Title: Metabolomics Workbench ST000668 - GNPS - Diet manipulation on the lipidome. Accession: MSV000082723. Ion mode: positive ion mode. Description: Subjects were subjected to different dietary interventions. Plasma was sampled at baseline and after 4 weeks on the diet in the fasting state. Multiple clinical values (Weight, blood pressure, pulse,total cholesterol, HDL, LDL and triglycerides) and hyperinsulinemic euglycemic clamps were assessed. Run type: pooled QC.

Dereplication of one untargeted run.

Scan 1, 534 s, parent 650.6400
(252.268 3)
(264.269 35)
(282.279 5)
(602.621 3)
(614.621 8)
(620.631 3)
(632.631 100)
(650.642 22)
Head-group and chain ions give ceramide: Cer 18:1;O2/24:0, C42H83NO3, [M+H]+.
Peak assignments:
650.642: precursor
632.631: C42H82NO2+
614.621: C42H80NO+
282.279: C18H36NO+
264.269: C18H34N+

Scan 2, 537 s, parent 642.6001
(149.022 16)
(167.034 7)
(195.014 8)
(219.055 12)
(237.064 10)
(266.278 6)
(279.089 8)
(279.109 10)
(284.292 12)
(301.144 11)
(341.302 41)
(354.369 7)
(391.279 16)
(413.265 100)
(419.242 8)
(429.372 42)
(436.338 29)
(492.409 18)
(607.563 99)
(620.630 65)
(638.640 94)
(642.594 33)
Head-group and chain ions give diacylglycerol: DG 18:0_18:0, C39H76O5, [M+NH4]+.
Peak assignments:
642.594: precursor
607.563: C39H75O4+

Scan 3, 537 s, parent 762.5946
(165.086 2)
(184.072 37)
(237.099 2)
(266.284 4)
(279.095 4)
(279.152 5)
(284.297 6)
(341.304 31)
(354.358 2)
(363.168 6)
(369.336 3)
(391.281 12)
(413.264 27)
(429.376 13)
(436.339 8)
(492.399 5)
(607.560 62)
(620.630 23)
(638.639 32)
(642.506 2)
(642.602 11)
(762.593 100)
[M+H]+ of PC 34:0, C42H84NO8P (rule-based lipid annotation).
Peak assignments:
762.593: precursor
642.602: C39H80NO5+
620.630: C41H82NO2+
413.264: C19H42O7P+
369.336: C23H45O3+
341.304: C21H41O3+
266.284: C18H36N+
184.072: C9H12O4+•
